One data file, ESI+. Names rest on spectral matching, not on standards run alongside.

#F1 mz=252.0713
56.9653 5
70.0655 11
84.0808 5
91.0544 4
110.0713 5 C5H8N3+
115.0866 24
120.0808 7
121.0284 4
132.0443 4
136.0618 34 C5H6N5+
137.0458 22 C5H5N4O+
148.0613 3
148.1121 8
154.0261 3
162.0775 62 C7H8N5+
177.0543 5
185.0484 5
188.0570 13 C8H6N5O+
189.1025 5
192.0516 34 C7H6N5O2+
203.0592 4
206.0669 19 C8H8N5O2+
209.1175 5
229.0385 10
233.1290 4
234.0615 17 C9H8N5O3+
234.1127 4
252.0722 100 precursor
ID: Ion C9H10N5O4+, likely [M+H]+ of C9H9N5O4; structure open. Class: Carboxylic acids and derivatives. Estimated probability 0.98. Retention 0.8 min.
Chance of each structure for C9H9N5O4 [M+H]+: 45% 2-(9H-purin-6-ylamino)butanedioic acid, O=C(O)CC(Nc1ncnc2[nH]cnc12)C(=O)O; 3% O=C(O)CC(N=c1ncnc2[nH][nH]cc1-2)C(=O)O (in silico); 52% none of these

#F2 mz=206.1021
83.0493 2
111.0440 15 C6H7O2+
118.0651 4
122.0600 5
129.0546 100 C6H9O3+
131.0491 8
132.0807 2
135.0440 4
144.0808 6
146.0600 36
147.0443 7
147.0633 6
153.0547 2
159.0917 4
162.1027 5
171.0651 10 C8H11O4+
178.0498 4
187.0867 4
188.0705 44
189.0751 19
ID: Ion C8H16NO5+, likely [M+NH4]+ of C8H12O5; structure open. Estimated probability 0.97. Retention 0.9 min.
Chance of each structure for C8H12O5 [M+NH4]+: 28% 2-[(2S,5R)-5-(carboxymethyl)oxolan-2-yl]acetic acid, O=C(O)CC1CCC(CC(=O)O)O1; 72% none of these

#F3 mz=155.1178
55.0547 6 C4H7+
56.9653 13
67.0546 8 C5H7+
69.0702 8 C5H9+
72.9374 9
81.0700 23 C6H9+
84.0809 7 C5H10N+
85.0649 8 C5H9O+
86.0965 100 C5H12N+
95.0492 8 C6H7O+
97.9914 6
100.0757 6 C5H10NO+
109.0648 22 C7H9O+
110.0716 7
111.0202 6
111.0441 15
113.9637 18
123.0202 7
126.0912 8 C7H12NO+
127.0754 7
127.1229 8 C7H15N2+
128.1181 7
131.9742 12
132.0256 12
137.0598 9
138.0913 9 C8H12NO+
150.0075 10
155.1178 29 precursor
ID: Ion formula C8H15N2O+; adduct and structure open. May be an in-source fragment. Estimated probability 0.99. Retention 0.9 min.

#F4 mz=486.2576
72.0811 4
84.0445 9 C4H6NO+
84.0809 38 C5H10N+
101.1074 3
102.0549 2
129.1022 100 C6H13N2O+
130.0861 2
147.1128 4
167.0811 2
188.0705 4
195.0764 3
229.1551 3
240.1340 6 C11H18N3O3+
246.1812 9 C11H24N3O3+
387.1879 7 C16H27N4O7+
486.2562 30 precursor
ID: Ion formula C21H36N5O8+; adduct and structure open. Estimated probability 0.91. Retention 1.1 min.

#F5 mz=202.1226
69.0702 46 C5H9+
132.0444 11 C8H6NO+
134.0600 16 C8H8NO+
146.0600 100 C9H8NO+
147.0635 4
174.1277 14 C12H16N+
184.0427 5
184.1120 3
202.1226 24 precursor
ID: Ion C13H16NO+, likely [M+H]+ of C13H15NO; structure open. Class: Indoles and derivatives. Estimated probability 0.82. Retention 1.2 min.

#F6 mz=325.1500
57.0704 5 C4H9+
59.0496 13 C3H7O+
60.0813 3
67.0546 5 C5H7+
70.0654 7
73.0287 3
73.0650 4 C4H9O+
85.0285 16 C4H5O2+
85.0649 47 C5H9O+
95.0128 7 C5H3O2+
97.0284 2
103.0390 3
103.0754 100 C5H11O2+
104.0788 2
113.0232 4
116.0706 5
131.0339 2
132.0444 38
141.0181 74 C6H5O4+
149.0591 2
149.1176 2
150.0550 39
159.0289 12 C6H7O5+
162.0914 9
163.0869 5
181.0975 5
243.0865 3
245.0330 3
ID: Ion C13H25O9+, likely [M+H]+ of C13H24O9; structure open. Estimated probability 0.98. Retention 1.2 min.

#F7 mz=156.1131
81.0701 5 C6H9+
86.0966 100 C5H12N+
87.0999 2
109.0649 3
110.0717 2
111.0441 4
128.1182 18 C6H14N3+
156.1133 55 precursor
ID: Ion C7H14N3O+, likely [M+H]+ of C7H13N3O; structure open. Estimated probability 0.94. Retention 1.4 min.
Chance of each structure for C7H13N3O [M+H]+: 18% 2-amino-4,4-diethyl-1H-imidazol-5-one, CCC1(CC)N=C(N)NC1=O; 14% 2-amino-4-butyl-1,4-dihydroimidazol-5-one, CCCCC1N=C(N)NC1=O; 10% 2-amino-4-(2-methylpropyl)-1,4-dihydroimidazol-5-one, CC(C)CC1N=C(N)NC1=O; 58% none of these

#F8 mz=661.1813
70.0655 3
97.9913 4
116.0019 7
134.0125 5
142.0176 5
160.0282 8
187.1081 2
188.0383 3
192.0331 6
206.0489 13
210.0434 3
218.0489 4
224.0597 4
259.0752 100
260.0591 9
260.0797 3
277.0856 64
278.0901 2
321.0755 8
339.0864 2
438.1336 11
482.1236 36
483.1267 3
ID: No annotation. Retention 1.5 min.

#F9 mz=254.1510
71.0859 3 C5H11+ (piece *CCCCC)
95.0604 4 C5H7N2+
100.0757 11 C5H10NO+
110.0713 100 C5H8N3+ histidine immonium
136.0757 4 C8H10NO+
137.0598 6
156.0769 85 C6H10N3O2+ (piece *NC(Cc1c[nH]cn1)C(=O)O)
161.0710 4
166.0863 4
169.1336 12 C9H17N2O+
208.0974 4 C11H14NO3+
208.1447 15 C11H18N3O+
219.1131 2
236.1415 5
238.1073 2
254.1505 30 precursor
ID: C12H19N3O3, [M+H]+, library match (level 2). SMILES CCCCCC(=O)NC(Cc1c[nH]cn1)C(=O)O. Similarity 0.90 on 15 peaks. Retention 1.6 min.

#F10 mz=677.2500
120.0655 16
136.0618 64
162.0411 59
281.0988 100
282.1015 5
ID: Not annotated. Retention 1.7 min.

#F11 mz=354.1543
60.0812 11 C3H10N+
85.0285 7 C4H5O2+
144.1019 5 C7H14NO2+
145.0496 2
151.0390 100 C8H7O3+
152.0424 3
211.0600 2
354.1548 42 precursor
ID: Ion formula C17H24NO7+; adduct and structure open. Estimated probability 0.98. Retention 1.8 min.

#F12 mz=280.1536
60.0812 12 C3H10N+ protonated trimethylamine
85.0285 100 C4H5O2+ acylcarnitine marker
91.0542 6 C7H7+ benzyl/tropylium
120.0114 4
144.1019 3 C7H14NO2+
221.0810 9 C12H13O4+ (piece *CC(CC(=O)O)OC(=O)Cc1ccccc1)
280.1539 43 precursor
ID: Phenylacetyl-carnitine, C15H22NO4, [M]+, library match (level 2). SMILES C[N+](C)(C)CC(CC(=O)O)OC(=O)Cc1ccccc1. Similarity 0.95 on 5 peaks. Retention 2.0 min.

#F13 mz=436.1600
70.0654 11 C4H8N+
73.0287 9 C3H5O2+
85.0285 41 C4H5O2+
116.0708 11 C5H10NO2+
120.0809 19 C8H10N+
135.0440 7 C8H7O2+
146.0599 9 C9H8NO+
161.0962 10 C11H13O+
179.1066 11 C11H15O2+
183.0657 9 C9H11O4+
189.0908 13 C12H13O2+
195.0654 8 C10H11O4+
207.1016 33 C12H15O3+
207.1379 8 C13H19O2+
225.1121 27 C12H17O4+
225.1473 11
242.1182 7 C15H16NO2+
258.1121 27 C15H16NO3+
260.1277 64 C15H18NO3+
260.1855 14
268.0964 12 C16H14NO3+
284.0912 8 C16H14NO4+
286.1069 97 C16H16NO4+
302.1013 7 C16H16NO5+
304.1172 100 C16H18NO5+
400.1378 10 C21H22NO7+
418.1500 14 C21H24NO8+
436.1607 19 precursor
ID: Ion formula C21H26NO9+; adduct and structure open. Estimated probability 0.94. Retention 2.0 min.

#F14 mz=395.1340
85.0285 5 C4H5O2+
95.0855 3
107.0855 5 C8H11+
113.0233 3
121.1012 5 C9H13+
131.0338 3
131.0855 5 C10H11+
135.0440 5 C8H7O2+
137.0961 6 C9H13O+
141.0181 4 C6H5O4+
149.0961 8 C10H13O+
157.0649 4
159.0804 6 C11H11O+
167.1066 12 C10H15O2+
171.0805 7 C12H11O+
174.0674 5
175.0753 5 C11H11O2+
185.1172 6 C10H17O3+
189.0910 28 C12H13O2+
191.1061 3
201.0908 9 C13H13O2+
201.1116 17 C10H17O4+
202.1147 3
203.1068 17 C13H15O2+
219.1012 100 C13H15O3+
219.1459 4
220.1053 6
395.1334 10 precursor
ID: The ion is best explained as C19H23O9+. Retention 2.1 min.

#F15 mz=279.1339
82.0653 9 C5H8N+
83.0605 10 C4H7N2+
84.0445 20 C4H6NO+
85.0285 11 C4H5O2+
105.0699 34 C8H9+
120.0808 17 C8H10N+
122.0601 13 C7H8NO+
125.0597 18 C7H9O2+
129.0657 28 C5H9N2O2+
130.0499 100 C5H8NO3+
133.0648 15 C9H9O+
134.0962 8 C9H12N+
135.0805 12 C9H11O+
143.0704 8 C7H11O3+
147.0764 23 C5H11N2O3+
148.1121 20 C10H14N+
150.0914 17 C9H12NO+
161.0960 11 C11H13O+
163.0754 14 C10H11O2+
175.1231 27 C11H15N2+
179.1066 8 C11H15O2+
181.0859 11 C10H13O3+
189.0912 8 C12H13O2+
207.1015 13 C12H15O3+
225.1121 30 C12H17O4+
226.1157 10
243.1221 27
244.1259 9
ID: Ion C14H19N2O4+, likely [M+H]+ of C14H18N2O4; structure open. Estimated probability 0.98. Retention 2.1 min.

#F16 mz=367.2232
72.0447 2
72.0811 6 C4H10N+
74.0603 2
86.0965 6 C5H12N+
100.0757 100 C5H10NO+
109.1011 2
120.0809 3
128.1070 3
166.0863 5 C9H12NO2+
169.1336 56 C9H17N2O+
173.1287 5 C8H17N2O2+
201.1234 5 C9H17N2O3+
267.1335 2
268.1557 3
367.2231 44 precursor
ID: Level 4: C19H31N2O5+. Retention 2.1 min.

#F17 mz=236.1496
56.9652 5
57.0340 5 C3H5O+
67.0546 4 C5H7+
81.0700 8 C6H9+
83.0856 5 C6H11+
91.0542 8 C7H7+
93.0699 11 C7H9+
95.0855 24 C7H11+
98.9754 4
101.0234 7 C4H5O3+
103.0389 16 C4H7O3+
109.1012 14 C8H13+
119.0855 59 C9H11+
130.0651 24
132.0806 3
137.0961 98 C9H13O+
138.0994 4
147.0804 11 C10H11O+
155.1066 22 C9H15O2+
165.0911 54 C10H13O2+
176.0704 8
183.1016 50 C10H15O3+
189.0069 4
191.1189 4
201.1120 100 C10H17O4+
202.1156 5
213.0432 6
231.0541 16
ID: Ion C10H22NO5+, likely [M+NH4]+ of C10H18O5; structure open. Class: Hydroxy acids and derivatives. Estimated probability 0.97. Retention 2.3 min.
Chance of each structure for C10H18O5 [M+NH4]+: 20% Hydroxysebacic acid, O=C(O)CCCCCCC(O)CC(=O)O; 4% 4-hydroxydecanedioic acid, O=C(O)CCCCCC(O)CCC(=O)O; 76% none of these

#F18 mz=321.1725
67.0546 9 C5H7+
71.0495 9 C4H7O+
79.0544 10 C6H7+
81.0700 27 C6H9+
85.0649 13 C5H9O+
93.0699 17 C7H9+
95.0855 32 C7H11+
105.0699 11 C8H9+
107.0855 13 C8H11+
111.0441 17 C6H7O2+
119.0856 24 C9H11+
121.1012 19 C9H13+
129.0546 32 C6H9O3+
133.1012 16 C10H13+
135.1168 21 C10H15+
147.1168 9 C11H15+
155.0703 8 C8H11O3+
159.1169 8 C12H15+
161.1326 69 C12H17+
175.1482 11 C13H19+
179.1431 16 C12H19O+
203.1431 12 C14H19O+
221.1538 24 C14H21O2+
239.1642 31 C14H23O3+
285.1512 13 C15H25O3S+
303.1618 100 C15H27O4S+
304.1650 8
321.1726 30 precursor
ID: Ion C15H29O5S+; neutral C15H28O5S, RDBE 2; structure open. Retention 2.4 min.

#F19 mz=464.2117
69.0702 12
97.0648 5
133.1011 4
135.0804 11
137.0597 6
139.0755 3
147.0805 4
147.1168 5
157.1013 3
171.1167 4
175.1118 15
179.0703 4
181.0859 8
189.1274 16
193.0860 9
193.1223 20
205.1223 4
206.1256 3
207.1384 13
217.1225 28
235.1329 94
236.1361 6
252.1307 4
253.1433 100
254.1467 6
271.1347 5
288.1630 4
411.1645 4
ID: Unassigned. Retention 2.5 min.

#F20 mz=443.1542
55.0183 4
85.0285 17 C4H5O2+
137.0598 4
141.0182 12 C6H5O4+
149.0961 9 C10H13O+
153.0546 14 C8H9O3+
161.0961 5 C11H13O+
163.1117 6 C11H15O+
165.0547 29 C9H9O3+
189.0910 18 C12H13O2+
193.0495 9 C10H9O4+
203.1066 29 C13H15O2+
205.1222 3
207.1016 100 C12H15O3+
208.1050 5
211.0601 12 C10H11O5+
221.1173 19 C13H17O3+
223.0969 3
224.1002 4
231.1016 25 C14H15O3+
233.1172 7 C14H17O3+
249.1120 41 C14H17O4+
251.1277 3
267.1225 22 C14H19O5+
273.1117 4 C16H17O4+
365.1236 4 C18H21O8+
407.1338 16 C20H23O9+
425.1441 13 C20H25O10+
ID: Ion formula C20H27O11+; adduct and structure open. Estimated probability 0.99. Retention 2.7 min.

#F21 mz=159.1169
55.0547 5 C4H7+
56.9652 3
57.0704 5 C4H9+
67.0546 3 C5H7+
71.0495 3
72.0811 3
76.0395 2
79.0544 3 C6H7+
81.0701 4 C6H9+
83.0493 11
85.0286 3
91.0543 8 C7H7+
95.0856 9 C7H11+
97.0649 3
100.0757 6
105.0700 7 C8H9+
113.0599 3
113.9638 3
114.0330 2
116.0307 5
117.0699 41 C9H9+
118.0658 3
123.0383 6
128.0306 4
129.0700 4 C10H9+
131.0856 45 C10H11+
137.0360 4
159.1170 100 precursor
ID: Ion formula C12H15+; adduct and structure open. Estimated probability 1.00. Retention 2.8 min.

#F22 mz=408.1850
81.0700 6 C6H9+
85.0286 4
86.0966 5
91.0543 4 C7H7+
93.0700 7 C7H9+
95.0856 4
107.0856 13 C8H11+
109.1013 24 C8H13+
123.1168 6 C9H15+
127.0753 4
133.1012 43 C10H13+
135.1170 4 C10H15+
149.1326 19 C11H17+
150.1359 5
151.1119 87 C10H15O+
153.0548 3
161.0962 7 C11H13O+
169.1224 36 C10H17O2+
170.1166 4
177.1275 4 C12H17O+
179.1068 62 C11H15O2+
195.1380 6 C12H19O2+
197.0808 17 C10H13O4+
197.1172 32 C11H17O3+
215.1267 100 C11H19O4+
216.1304 5
243.1337 3
293.1380 4 C16H21O5+
ID: Ion C17H30NO10+, likely [M+NH4]+ of C17H26O10; structure open. Estimated probability 0.97. Retention 2.8 min.

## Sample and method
Source: Homo sapiens
Instrument: Q Exactive
Run details: extract: methanol; clinical group: healthy; method: C18 positive ESI, Q Exactive; material: urine
Title: Amerindians UrbanizationGradient
Accession: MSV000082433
